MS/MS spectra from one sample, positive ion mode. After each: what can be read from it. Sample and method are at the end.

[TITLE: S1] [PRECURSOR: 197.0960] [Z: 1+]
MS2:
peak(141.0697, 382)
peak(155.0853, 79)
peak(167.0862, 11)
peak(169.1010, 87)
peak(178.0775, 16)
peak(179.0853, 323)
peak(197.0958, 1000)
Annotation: Ion formula C14H13O+; adduct and structure open. Confidence 1.00. RT 3.9 min.
Annotated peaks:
197.0958: C14H13O+ (precursor)
179.0853: C14H11+
169.1010: C13H13+
155.0853: C12H11+
141.0697: C11H9+

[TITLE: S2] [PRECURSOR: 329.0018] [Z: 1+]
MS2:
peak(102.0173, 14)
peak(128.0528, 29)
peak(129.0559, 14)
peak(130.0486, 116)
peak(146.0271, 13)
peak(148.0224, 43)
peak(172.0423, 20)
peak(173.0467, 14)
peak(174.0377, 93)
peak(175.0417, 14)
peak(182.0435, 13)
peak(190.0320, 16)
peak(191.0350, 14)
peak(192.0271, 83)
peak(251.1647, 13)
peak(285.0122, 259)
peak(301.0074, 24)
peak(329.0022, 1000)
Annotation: C13H10N2NaO3S2+; most likely C13H10N2O3S2 as [M+Na]+. No structure assigned. Class: Carboxylic acids and derivatives. This ion alone may not settle the call. Confidence 0.93. RT 3.9 min.
Annotated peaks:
329.0022: C13H10N2NaO3S2+ (precursor)
301.0074: C12H10N2NaO2S2+
285.0122: C12H10N2NaOS2+
190.0320: C10H8NOS+
174.0377: C10H8NS+
148.0224: C8H6NS+

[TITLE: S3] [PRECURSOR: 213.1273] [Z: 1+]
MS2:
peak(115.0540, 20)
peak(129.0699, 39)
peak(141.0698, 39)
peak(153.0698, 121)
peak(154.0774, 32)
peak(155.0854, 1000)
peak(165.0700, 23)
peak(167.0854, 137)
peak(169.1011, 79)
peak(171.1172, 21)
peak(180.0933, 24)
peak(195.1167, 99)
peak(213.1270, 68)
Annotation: Ion formula C15H17O+; adduct and structure open. Class: Naphthalenes. Confidence 1.00. RT 3.9 min.
Annotated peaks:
213.1270: C15H17O+ (precursor)
195.1167: C15H15+
169.1011: C13H13+
167.0854: C13H11+
155.0854: C12H11+
153.0698: C12H9+

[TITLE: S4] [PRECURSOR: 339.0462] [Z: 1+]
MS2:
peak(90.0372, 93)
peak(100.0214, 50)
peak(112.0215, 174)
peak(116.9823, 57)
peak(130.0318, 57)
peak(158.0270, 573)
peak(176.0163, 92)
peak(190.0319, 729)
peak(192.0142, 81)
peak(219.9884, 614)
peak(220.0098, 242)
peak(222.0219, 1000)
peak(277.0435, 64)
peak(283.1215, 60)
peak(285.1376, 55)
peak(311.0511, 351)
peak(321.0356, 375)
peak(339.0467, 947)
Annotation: C14H15N2O4S2+; most likely C14H14N2O4S2 as [M+H]+. No structure assigned. Confidence 0.95. RT 3.9 min.
Annotated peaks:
339.0467: C14H15N2O4S2+ (precursor)
321.0356: C14H13N2O3S2+
311.0511: C13H15N2O3S2+
222.0219: C10H8NO3S+
220.0098: C7H10NO3S2+
219.9884: C10H6NOS2+
192.0142: C6H10NO2S2+
190.0319: C10H8NOS+
176.0163: C9H6NOS+
158.0270: C6H8NO2S+
130.0318: C5H8NOS+
116.9823: C4H5S2+
112.0215: C5H6NS+
100.0214: C4H6NS+
90.0372: C3H8NS+
Possible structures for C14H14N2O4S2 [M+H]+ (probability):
O=CN1C(C(=O)O)CSC1C1CSC(c2ccccc2O)=N1 (in silico), p=0.13
something else, p=0.87

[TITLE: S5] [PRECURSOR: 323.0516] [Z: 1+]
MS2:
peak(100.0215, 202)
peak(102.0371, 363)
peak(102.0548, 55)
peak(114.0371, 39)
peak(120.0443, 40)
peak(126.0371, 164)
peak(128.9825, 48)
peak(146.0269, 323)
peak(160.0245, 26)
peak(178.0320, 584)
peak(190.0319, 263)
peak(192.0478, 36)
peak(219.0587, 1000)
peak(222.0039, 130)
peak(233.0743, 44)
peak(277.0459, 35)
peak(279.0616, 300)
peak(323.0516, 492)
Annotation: Ion formula C14H15N2O3S2+; adduct and structure open. Class: Carboxylic acids and derivatives. Confidence 1.00. RT 3.3 min.
Annotated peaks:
323.0516: C14H15N2O3S2+ (precursor)
279.0616: C13H15N2OS2+
233.0743: C12H13N2OS+
222.0039: C10H8NOS2+
219.0587: C11H11N2OS+
190.0319: C10H8NOS+
178.0320: C9H8NOS+
146.0269: C5H8NO2S+
128.9825: C5H5S2+
126.0371: C6H8NS+
120.0443: C7H6NO+
102.0548: C4H8NO2+
102.0371: C4H8NS+
100.0215: C4H6NS+

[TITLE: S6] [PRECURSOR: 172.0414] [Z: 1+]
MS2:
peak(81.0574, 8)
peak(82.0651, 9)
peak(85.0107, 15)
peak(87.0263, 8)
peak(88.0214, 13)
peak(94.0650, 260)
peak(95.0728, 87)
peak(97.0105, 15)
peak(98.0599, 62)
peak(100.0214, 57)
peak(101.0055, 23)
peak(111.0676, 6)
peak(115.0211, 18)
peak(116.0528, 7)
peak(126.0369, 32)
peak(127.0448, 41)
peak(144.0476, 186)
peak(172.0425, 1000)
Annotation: Ion formula C7H10NO2S+; adduct and structure open. Confidence 0.97. RT 3.8 min.
Annotated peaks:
172.0425: C7H10NO2S+ (precursor)
144.0476: C6H10NOS+
126.0369: C6H8NS+
115.0211: C5H7OS+
101.0055: C4H5OS+
100.0214: C4H6NS+
98.0599: C5H8NO+
97.0105: C5H5S+
94.0650: C6H8N+
88.0214: C3H6NS+
85.0107: C4H5S+

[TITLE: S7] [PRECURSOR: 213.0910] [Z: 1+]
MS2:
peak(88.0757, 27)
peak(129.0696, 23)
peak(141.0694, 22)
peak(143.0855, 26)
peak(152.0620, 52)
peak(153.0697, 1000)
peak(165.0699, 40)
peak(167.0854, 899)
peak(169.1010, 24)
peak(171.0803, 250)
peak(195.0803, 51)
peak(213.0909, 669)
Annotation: Ion formula C14H13O2+; adduct and structure open. Confidence 1.00. RT 3.4 min.
Annotated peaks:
213.0909: C14H13O2+ (precursor)
195.0803: C14H11O+
171.0803: C12H11O+
167.0854: C13H11+
153.0697: C12H9+

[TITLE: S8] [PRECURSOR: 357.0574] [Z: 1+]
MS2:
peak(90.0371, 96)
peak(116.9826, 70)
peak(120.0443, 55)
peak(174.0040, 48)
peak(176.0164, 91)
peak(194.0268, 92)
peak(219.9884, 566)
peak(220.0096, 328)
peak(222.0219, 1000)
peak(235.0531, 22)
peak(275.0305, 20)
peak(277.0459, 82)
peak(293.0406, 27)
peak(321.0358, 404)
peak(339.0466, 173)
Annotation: C14H17N2O5S2+; most likely C14H16N2O5S2 as [M+H]+. No structure assigned. Class: Carboxylic acids and derivatives. Confidence 1.00. RT 3.7 min.
Annotated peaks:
339.0466: C14H15N2O4S2+
321.0358: C14H13N2O3S2+
277.0459: C13H13N2OS2+
222.0219: C10H8NO3S+
220.0096: C7H10NO3S2+
219.9884: C10H6NOS2+
194.0268: C9H8NO2S+
176.0164: C9H6NOS+
174.0040: C6H8NOS2+
120.0443: C7H6NO+
90.0371: C3H8NS+

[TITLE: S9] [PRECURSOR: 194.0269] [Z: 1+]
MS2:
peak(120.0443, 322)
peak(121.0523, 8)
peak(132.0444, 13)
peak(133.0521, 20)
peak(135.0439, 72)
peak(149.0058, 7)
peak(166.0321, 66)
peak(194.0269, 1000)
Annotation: Ion formula C9H8NO2S+; adduct and structure open. Confidence 1.00. RT 3.6 min.
Annotated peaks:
194.0269: C9H8NO2S+ (precursor)
166.0321: C8H8NOS+
135.0439: C8H7O2+
120.0443: C7H6NO+

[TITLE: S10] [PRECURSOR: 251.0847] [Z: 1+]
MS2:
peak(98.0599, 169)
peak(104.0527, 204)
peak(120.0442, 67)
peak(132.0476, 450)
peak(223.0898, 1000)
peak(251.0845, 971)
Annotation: C12H15N2O2S+; most likely C12H14N2O2S as [M+H]+. No structure assigned. Confidence 0.95. RT 3.6 min.
Annotated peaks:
251.0845: C12H15N2O2S+ (precursor)
223.0898: C11H15N2OS+
132.0476: C5H10NOS+
120.0442: C7H6NO+
104.0527: C4H10NS+
98.0599: C5H8NO+

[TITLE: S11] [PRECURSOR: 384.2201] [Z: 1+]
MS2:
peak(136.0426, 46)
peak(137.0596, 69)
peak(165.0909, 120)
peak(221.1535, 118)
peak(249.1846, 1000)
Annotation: Formula C20H33NO4S ([M+H]+), rings plus double bonds: 5. No structure assigned. RT 3.8 min.
Annotated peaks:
249.1846: C16H25O2+
221.1535: C14H21O2+
165.0909: C10H13O2+
137.0596: C8H9O2+
136.0426: C4H10NO2S+

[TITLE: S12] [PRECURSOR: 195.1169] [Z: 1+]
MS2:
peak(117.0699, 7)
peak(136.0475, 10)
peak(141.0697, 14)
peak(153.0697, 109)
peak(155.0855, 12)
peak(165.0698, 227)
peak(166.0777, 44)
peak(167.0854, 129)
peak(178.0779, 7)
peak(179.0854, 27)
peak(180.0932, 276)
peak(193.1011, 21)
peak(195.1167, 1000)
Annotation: Ion formula C15H15+; adduct and structure open. Confidence 1.00. RT 3.9 min.
Annotated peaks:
195.1167: C15H15+ (precursor)
180.0932: C14H12+•
179.0854: C14H11+
167.0854: C13H11+
166.0777: C13H10+•
165.0698: C13H9+
155.0855: C12H11+
153.0697: C12H9+
141.0697: C11H9+

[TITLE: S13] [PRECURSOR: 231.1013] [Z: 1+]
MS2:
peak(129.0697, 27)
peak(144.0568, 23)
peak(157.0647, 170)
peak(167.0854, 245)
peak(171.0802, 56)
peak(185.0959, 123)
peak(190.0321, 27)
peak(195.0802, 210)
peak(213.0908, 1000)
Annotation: Ion formula C14H15O3+; adduct and structure open. Confidence 1.00. RT 3.9 min.
Annotated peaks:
213.0908: C14H13O2+
195.0802: C14H11O+
185.0959: C13H13O+
171.0802: C12H11O+
167.0854: C13H11+
157.0647: C11H9O+

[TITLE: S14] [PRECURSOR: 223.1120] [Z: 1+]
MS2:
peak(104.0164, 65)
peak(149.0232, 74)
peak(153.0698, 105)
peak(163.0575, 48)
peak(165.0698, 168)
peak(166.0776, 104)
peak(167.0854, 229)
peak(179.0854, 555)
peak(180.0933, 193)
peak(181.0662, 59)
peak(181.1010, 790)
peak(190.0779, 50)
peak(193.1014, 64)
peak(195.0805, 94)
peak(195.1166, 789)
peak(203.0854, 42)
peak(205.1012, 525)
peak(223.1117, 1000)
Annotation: Ion formula C16H15O+; adduct and structure open. Confidence 1.00. RT 3.9 min.
Annotated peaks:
223.1117: C16H15O+ (precursor)
205.1012: C16H13+
195.1166: C15H15+
195.0805: C14H11O+
193.1014: C15H13+
181.1010: C14H13+
180.0933: C14H12+•
179.0854: C14H11+
167.0854: C13H11+
166.0776: C13H10+•
165.0698: C13H9+
153.0698: C12H9+

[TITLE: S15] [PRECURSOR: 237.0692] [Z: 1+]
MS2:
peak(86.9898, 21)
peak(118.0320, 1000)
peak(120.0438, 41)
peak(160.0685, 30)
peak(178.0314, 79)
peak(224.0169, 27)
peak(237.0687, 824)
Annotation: C11H13N2O2S+; most likely C11H12N2O2S as [M+H]+. No structure assigned. Confidence 0.98. RT 3.5 min.
Annotated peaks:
237.0687: C11H13N2O2S+ (precursor)
178.0314: C9H8NOS+
120.0438: C7H6NO+
118.0320: C4H8NOS+
Possible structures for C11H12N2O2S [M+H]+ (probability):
CNC(=O)C1CSC(c2ccccc2O)=N1 (in silico), p=0.19
something else, p=0.81

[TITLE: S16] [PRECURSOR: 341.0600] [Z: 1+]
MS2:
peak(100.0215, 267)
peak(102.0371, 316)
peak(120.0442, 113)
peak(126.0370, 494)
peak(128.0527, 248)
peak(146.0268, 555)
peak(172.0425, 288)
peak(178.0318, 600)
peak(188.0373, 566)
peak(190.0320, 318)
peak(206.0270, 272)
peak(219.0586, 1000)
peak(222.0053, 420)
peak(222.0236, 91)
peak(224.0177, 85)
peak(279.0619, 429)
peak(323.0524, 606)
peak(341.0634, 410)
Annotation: C14H17N2O4S2+; most likely C14H16N2O4S2 as [M+H]+. No structure assigned. Class: Carboxylic acids and derivatives. Confidence 1.00. RT 3.8 min.
Annotated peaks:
341.0634: C14H17N2O4S2+ (precursor)
323.0524: C14H15N2O3S2+
279.0619: C13H15N2OS2+
219.0586: C11H11N2OS+
206.0270: C10H8NO2S+
190.0320: C10H8NOS+
188.0373: C7H10NO3S+
178.0318: C9H8NOS+
172.0425: C7H10NO2S+
146.0268: C5H8NO2S+
128.0527: C6H10NS+
126.0370: C6H8NS+
120.0442: C7H6NO+
102.0371: C4H8NS+
100.0215: C4H6NS+

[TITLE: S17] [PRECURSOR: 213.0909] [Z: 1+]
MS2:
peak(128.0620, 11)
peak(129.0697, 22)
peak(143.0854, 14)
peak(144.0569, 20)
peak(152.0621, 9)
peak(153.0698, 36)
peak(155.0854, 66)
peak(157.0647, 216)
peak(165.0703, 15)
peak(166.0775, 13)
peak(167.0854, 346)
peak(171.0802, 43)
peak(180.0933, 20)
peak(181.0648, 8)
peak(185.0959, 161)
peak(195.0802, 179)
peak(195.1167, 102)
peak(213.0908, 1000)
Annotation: Ion formula C14H13O2+; adduct and structure open. Confidence 1.00. RT 3.9 min.
Annotated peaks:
213.0908: C14H13O2+ (precursor)
195.0802: C14H11O+
185.0959: C13H13O+
171.0802: C12H11O+
167.0854: C13H11+
165.0703: C13H9+
157.0647: C11H9O+
155.0854: C12H11+
153.0698: C12H9+
129.0697: C10H9+

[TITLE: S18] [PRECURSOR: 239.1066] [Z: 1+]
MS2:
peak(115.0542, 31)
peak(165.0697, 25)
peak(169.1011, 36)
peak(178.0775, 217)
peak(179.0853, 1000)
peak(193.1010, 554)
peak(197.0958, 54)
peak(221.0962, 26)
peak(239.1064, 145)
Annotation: Ion formula C16H15O2+; adduct and structure open. Confidence 0.99. RT 3.3 min.
Annotated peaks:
239.1064: C16H15O2+ (precursor)
197.0958: C14H13O+
193.1010: C15H13+
179.0853: C14H11+
178.0775: C14H10+•

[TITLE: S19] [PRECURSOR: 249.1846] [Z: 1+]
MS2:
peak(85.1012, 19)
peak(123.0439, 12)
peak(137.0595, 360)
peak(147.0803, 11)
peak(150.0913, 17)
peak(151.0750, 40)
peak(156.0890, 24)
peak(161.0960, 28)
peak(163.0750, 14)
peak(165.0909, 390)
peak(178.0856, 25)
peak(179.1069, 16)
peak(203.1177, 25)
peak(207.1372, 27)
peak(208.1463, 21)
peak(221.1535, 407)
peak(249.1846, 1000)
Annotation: Ion formula C16H25O2+; adduct and structure open. Confidence 1.00. RT 3.8 min.
Annotated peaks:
249.1846: C16H25O2+ (precursor)
221.1535: C14H21O2+
207.1372: C13H19O2+
165.0909: C10H13O2+
161.0960: C11H13O+
151.0750: C9H11O2+
137.0595: C8H9O2+
85.1012: C6H13+

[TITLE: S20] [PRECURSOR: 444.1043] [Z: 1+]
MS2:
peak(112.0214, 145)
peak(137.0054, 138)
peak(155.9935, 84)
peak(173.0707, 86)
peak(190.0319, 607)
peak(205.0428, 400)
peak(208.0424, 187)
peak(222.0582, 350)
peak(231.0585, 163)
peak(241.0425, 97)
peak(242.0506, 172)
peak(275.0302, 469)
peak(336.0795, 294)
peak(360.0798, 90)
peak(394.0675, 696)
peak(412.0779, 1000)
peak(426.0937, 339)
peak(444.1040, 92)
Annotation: C21H22N3O4S2+; most likely C21H21N3O4S2 as [M+H]+. No structure assigned. Confidence 1.00. RT 3.4 min.
Annotated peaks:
444.1040: C21H22N3O4S2+ (precursor)
426.0937: C21H20N3O3S2+
412.0779: C20H18N3O3S2+
394.0675: C20H16N3O2S2+
360.0798: C20H14N3O2S+
336.0795: C18H14N3O2S+
275.0302: C13H11N2OS2+
241.0425: C13H9N2OS+
231.0585: C12H11N2OS+
222.0582: C11H12NO2S+
208.0424: C10H10NO2S+
205.0428: C10H9N2OS+
190.0319: C10H8NOS+
173.0707: C10H9N2O+
155.9935: C6H6NS2+
137.0054: C7H5OS+
112.0214: C5H6NS+

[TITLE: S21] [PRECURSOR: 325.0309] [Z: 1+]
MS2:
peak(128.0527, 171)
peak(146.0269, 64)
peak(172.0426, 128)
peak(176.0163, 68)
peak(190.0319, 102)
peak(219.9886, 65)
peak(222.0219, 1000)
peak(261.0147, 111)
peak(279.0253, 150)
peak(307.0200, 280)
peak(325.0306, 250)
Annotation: C13H13N2O4S2+; most likely C13H12N2O4S2 as [M+H]+. No structure assigned. Confidence 0.97. RT 3.7 min.
Annotated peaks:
325.0306: C13H13N2O4S2+ (precursor)
307.0200: C13H11N2O3S2+
279.0253: C12H11N2O2S2+
261.0147: C12H9N2OS2+
222.0219: C10H8NO3S+
219.9886: C10H6NOS2+
190.0319: C10H8NOS+
176.0163: C9H6NOS+
172.0426: C7H10NO2S+
146.0269: C5H8NO2S+
Possible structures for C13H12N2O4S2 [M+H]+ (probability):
O=C(NC(CS)C(=O)O)c1csc(-c2ccccc2O)n1 (in silico), p=0.18
something else, p=0.82

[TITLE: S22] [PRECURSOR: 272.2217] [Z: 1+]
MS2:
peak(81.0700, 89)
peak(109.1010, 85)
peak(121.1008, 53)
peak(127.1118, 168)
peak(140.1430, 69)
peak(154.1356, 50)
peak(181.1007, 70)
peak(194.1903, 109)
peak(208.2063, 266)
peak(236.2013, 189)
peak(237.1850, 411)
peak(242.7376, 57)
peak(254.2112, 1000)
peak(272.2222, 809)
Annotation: C15H30NO3+; most likely C15H29NO3 as [M+H]+. No structure assigned. Confidence 0.90. RT 3.3 min.
Annotated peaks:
272.2222: C15H30NO3+ (precursor)
254.2112: C15H28NO2+
237.1850: C15H25O2+
236.2013: C15H26NO+
208.2063: C14H26N+
194.1903: C13H24N+
140.1430: C9H18N+
127.1118: C8H15O+
121.1008: C9H13+
109.1010: C8H13+
81.0700: C6H9+

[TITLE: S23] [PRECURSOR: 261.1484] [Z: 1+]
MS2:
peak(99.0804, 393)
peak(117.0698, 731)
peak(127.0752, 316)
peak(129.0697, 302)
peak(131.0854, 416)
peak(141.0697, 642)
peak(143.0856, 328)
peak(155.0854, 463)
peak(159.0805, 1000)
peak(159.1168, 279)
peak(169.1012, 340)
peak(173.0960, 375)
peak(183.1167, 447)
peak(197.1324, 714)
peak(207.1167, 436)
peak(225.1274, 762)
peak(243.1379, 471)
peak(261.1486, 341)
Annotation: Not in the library, but it fragments like Damsin (C=C1C(=O)OC2C1CCC(C)C1CCC(=O)C12C) offset by +12.0000 = +C. Formula C16H20O3, [M+H]+. The link is tentative. RT 3.9 min.
Annotated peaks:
261.1486: C16H21O3+ (precursor)
243.1379: C16H19O2+
225.1274: C16H17O+
207.1167: C16H15+
197.1324: C15H17+
183.1167: C14H15+
173.0960: C12H13O+
169.1012: C13H13+
159.1168: C12H15+
159.0805: C11H11O+
155.0854: C12H11+
143.0856: C11H11+
141.0697: C11H9+
131.0854: C10H11+
129.0697: C10H9+
117.0698: C9H9+

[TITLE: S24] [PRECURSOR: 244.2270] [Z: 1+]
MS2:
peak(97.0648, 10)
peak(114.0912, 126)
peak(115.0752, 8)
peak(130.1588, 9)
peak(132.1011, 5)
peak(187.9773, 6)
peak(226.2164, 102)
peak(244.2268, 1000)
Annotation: Ion formula C14H30NO2+; adduct and structure open. Class: Fatty Acyls. Confidence 1.00. RT 3.4 min.
Annotated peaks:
244.2268: C14H30NO2+ (precursor)
226.2164: C14H28NO+
132.1011: C6H14NO2+
130.1588: C8H20N+
115.0752: C6H11O2+
114.0912: C6H12NO+
97.0648: C6H9O+

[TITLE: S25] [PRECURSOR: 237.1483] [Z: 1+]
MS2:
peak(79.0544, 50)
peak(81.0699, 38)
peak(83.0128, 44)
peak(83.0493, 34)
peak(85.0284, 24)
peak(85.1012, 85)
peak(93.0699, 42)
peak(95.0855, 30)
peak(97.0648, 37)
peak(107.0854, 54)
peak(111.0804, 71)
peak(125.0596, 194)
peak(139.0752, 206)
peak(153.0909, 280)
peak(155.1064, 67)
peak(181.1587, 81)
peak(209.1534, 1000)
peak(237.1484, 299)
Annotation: Ion formula C14H21O3+; adduct and structure open. Confidence 1.00. RT 3.9 min.
Annotated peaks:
237.1484: C14H21O3+ (precursor)
209.1534: C13H21O2+
181.1587: C12H21O+
155.1064: C9H15O2+
153.0909: C9H13O2+
139.0752: C8H11O2+
125.0596: C7H9O2+
111.0804: C7H11O+
107.0854: C8H11+
93.0699: C7H9+
85.1012: C6H13+
83.0128: C4H3O2+
79.0544: C6H7+

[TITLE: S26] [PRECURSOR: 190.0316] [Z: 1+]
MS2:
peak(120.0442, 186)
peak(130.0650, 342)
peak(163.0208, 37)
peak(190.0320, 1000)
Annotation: C10H8NOS+; most likely C10H7NOS as [M+H]+. No structure assigned. Confidence 0.91. RT 3.7 min.
Annotated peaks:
190.0320: C10H8NOS+ (precursor)
163.0208: C9H7OS+
130.0650: C9H8N+
120.0442: C7H6NO+

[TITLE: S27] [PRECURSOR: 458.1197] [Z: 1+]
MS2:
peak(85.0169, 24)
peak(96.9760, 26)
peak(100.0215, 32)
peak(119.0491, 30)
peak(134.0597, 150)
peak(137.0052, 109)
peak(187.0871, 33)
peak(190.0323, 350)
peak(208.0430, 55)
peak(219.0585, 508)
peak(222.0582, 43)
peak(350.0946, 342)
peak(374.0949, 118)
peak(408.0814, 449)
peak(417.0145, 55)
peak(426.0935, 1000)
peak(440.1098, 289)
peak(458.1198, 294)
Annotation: C22H24N3O4S2+; most likely C22H23N3O4S2 as [M+H]+. No structure assigned. Confidence 0.95. RT 3.6 min.
Annotated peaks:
458.1198: C22H24N3O4S2+ (precursor)
440.1098: C22H22N3O3S2+
426.0935: C21H20N3O3S2+
408.0814: C21H18N3O2S2+
374.0949: C21H16N3O2S+
350.0946: C19H16N3O2S+
222.0582: C11H12NO2S+
219.0585: C11H11N2OS+
208.0430: C10H10NO2S+
190.0323: C10H8NOS+
137.0052: C7H5OS+
134.0597: C8H8NO+

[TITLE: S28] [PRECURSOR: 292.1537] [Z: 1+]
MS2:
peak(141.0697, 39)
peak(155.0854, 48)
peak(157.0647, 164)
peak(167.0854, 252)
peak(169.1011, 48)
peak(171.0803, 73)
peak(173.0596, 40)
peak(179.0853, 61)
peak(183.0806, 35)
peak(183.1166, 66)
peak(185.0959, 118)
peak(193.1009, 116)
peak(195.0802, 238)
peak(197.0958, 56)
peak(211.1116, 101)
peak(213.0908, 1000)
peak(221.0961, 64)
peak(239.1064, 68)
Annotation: C16H22NO4+; most likely C16H18O4 as [M+NH4]+. No structure assigned. Confidence 0.93. RT 3.9 min.
Annotated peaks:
239.1064: C16H15O2+
221.0961: C16H13O+
213.0908: C14H13O2+
211.1116: C15H15O+
197.0958: C14H13O+
195.0802: C14H11O+
193.1009: C15H13+
185.0959: C13H13O+
183.1166: C14H15+
179.0853: C14H11+
173.0596: C11H9O2+
171.0803: C12H11O+
169.1011: C13H13+
167.0854: C13H11+
157.0647: C11H9O+
155.0854: C12H11+

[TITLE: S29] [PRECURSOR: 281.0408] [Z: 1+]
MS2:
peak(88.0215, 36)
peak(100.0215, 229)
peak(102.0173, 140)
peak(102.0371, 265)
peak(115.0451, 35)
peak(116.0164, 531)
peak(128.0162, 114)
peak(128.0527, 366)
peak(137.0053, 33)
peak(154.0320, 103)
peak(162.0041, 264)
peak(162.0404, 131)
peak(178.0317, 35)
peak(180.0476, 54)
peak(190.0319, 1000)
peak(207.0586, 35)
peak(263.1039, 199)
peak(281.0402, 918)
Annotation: C12H13N2O2S2+; most likely C12H12N2O2S2 as [M+H]+. No structure assigned. Confidence 0.93. RT 3.9 min.
Annotated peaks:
281.0402: C12H13N2O2S2+ (precursor)
190.0319: C10H8NOS+
180.0476: C9H10NOS+
162.0041: C5H8NOS2+
154.0320: C7H8NOS+
128.0527: C6H10NS+
128.0162: C5H6NOS+
116.0164: C4H6NOS+
102.0371: C4H8NS+
100.0215: C4H6NS+

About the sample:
Source: Pseudomonas
Mass spectrometer: Q Exactive
Study design: Bioactivity-guided fractionation of a crude Pseudomonas extract. The extract was separated by solid-phase extraction steps and numbered fractions, which were analysed by LC-MS/MS.
Preparation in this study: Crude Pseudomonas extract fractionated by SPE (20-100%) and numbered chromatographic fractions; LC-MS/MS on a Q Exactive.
Fraction: 4
Study: Fractions Pseudomonas
